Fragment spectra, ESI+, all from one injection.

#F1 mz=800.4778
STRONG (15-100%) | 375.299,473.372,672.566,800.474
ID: Unknown. RT = 737 s

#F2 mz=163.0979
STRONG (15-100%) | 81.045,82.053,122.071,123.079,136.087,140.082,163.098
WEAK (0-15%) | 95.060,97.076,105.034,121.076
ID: Ion formula C8H11N4+; adduct and structure open. Estimated probability 1.00. RT = 738 s.
Assigned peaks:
81.045: C4H5N2+ (C4H6N2 lost)
95.060: C5H7N2+ (C3H4N2 lost)
97.076: C5H9N2+ (C3H2N2 lost)
121.076: C7H9N2+ (CH2N2 lost)
122.071: C6H8N3+ (C2H3N lost)
123.079: C6H9N3+•
136.087: C7H10N3+ (HCN lost)
163.098: C8H11N4+ precursor

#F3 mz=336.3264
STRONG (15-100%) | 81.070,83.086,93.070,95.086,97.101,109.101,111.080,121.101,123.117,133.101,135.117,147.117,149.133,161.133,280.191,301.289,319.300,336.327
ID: Ion formula C22H42NO+; adduct and structure open. Estimated probability 0.99. RT = 738 s.
Assigned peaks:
81.070: C6H9+
83.086: C6H11+
93.070: C7H9+
95.086: C7H11+
97.101: C7H13+
109.101: C8H13+
111.080: C7H11O+
121.101: C9H13+
123.117: C9H15+
133.101: C10H13+
135.117: C10H15+
147.117: C11H15+ (C11H27NO lost)
149.133: C11H17+ (C11H25NO lost)
161.133: C12H17+ (C10H25NO lost)
301.289: C22H37+ (H2O + NH3 lost)
319.300: C22H39O+ (NH3 lost)
336.327: C22H42NO+ precursor

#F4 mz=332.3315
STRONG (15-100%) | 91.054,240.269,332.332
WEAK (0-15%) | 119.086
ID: Benzyl-dimethyl-tetradecylammonium, CCCCCCCCCCCCCC[N+](C)(C)Cc1ccccc1 or a close isomer (C23H42N, [M]+). Estimated probability 0.98. RT = 739 s.
Assigned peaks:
91.054: C7H7+
119.086: C9H11+
240.269: C16H34N+ (C7H8 lost)
332.332: C23H42N+ precursor
Chance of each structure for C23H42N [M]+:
Benzyl-dimethyl-tetradecylammonium, CCCCCCCCCCCCCC[N+](C)(C)Cc1ccccc1: 98%
not listed: 2%

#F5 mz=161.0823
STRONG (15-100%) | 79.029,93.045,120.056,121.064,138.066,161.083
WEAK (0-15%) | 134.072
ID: Ion formula C8H9N4+; adduct and structure open. Estimated probability 1.00. RT = 740 s.
Assigned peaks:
79.029: C4H3N2+ (C4H6N2 lost)
93.045: C5H5N2+ (C3H4N2 lost)
120.056: C6H6N3+ (C2H3N lost)
121.064: C6H7N3+•
134.072: C7H8N3+ (HCN lost)
161.083: C8H9N4+ precursor

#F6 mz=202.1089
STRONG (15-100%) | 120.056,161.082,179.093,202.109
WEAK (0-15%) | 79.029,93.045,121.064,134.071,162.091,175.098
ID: Ion formula C10H12N5+; adduct and structure open. Estimated probability 0.99. RT = 740 s.
Assigned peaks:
79.029: C4H3N2+ (C6H9N3 lost)
93.045: C5H5N2+ (C5H7N3 lost)
120.056: C6H6N3+ (C4H6N2 lost)
134.071: C7H8N3+ (C3H4N2 lost)
161.082: C8H9N4+ (C2H3N lost)
175.098: C9H11N4+ (HCN lost)
202.109: C10H12N5+ precursor

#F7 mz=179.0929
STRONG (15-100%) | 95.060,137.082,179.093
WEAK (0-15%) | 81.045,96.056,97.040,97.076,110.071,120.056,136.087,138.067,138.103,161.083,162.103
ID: Ion formula C8H11N4O+; adduct and structure open. Estimated probability 0.96. RT = 742 s.
Assigned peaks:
81.045: C4H5N2+ (C4H6N2O lost)
95.060: C5H7N2+ (C3H4N2O lost)
96.056: C4H6N3+ (C4H5NO lost)
97.040: C4H5N2O+ (C4H6N2 lost)
97.076: C5H9N2+ (C3H2N2O lost)
110.071: C5H8N3+ (C3H3NO lost)
120.056: C6H6N3+ (C2H5NO lost)
136.087: C7H10N3+ (HNCO lost)
137.082: C6H9N4+ (C2H2O lost)
138.067: C6H8N3O+ (C2H3N lost)
161.083: C8H9N4+ (H2O lost)
179.093: C8H11N4O+ precursor

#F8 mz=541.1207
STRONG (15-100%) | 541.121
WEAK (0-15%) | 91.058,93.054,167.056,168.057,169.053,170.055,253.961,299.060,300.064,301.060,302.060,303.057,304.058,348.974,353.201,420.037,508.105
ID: Not annotated. RT = 743 s

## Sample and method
Source given for the study: environmental samples
Mass spectrometer: Q Exactive
Preparation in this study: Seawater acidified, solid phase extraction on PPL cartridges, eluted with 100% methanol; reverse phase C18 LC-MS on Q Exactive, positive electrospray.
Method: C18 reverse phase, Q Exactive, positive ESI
Extract: solid phase extraction (PPL), methanol
Material: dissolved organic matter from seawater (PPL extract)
Project: Lab ETNP 2017 and 2018
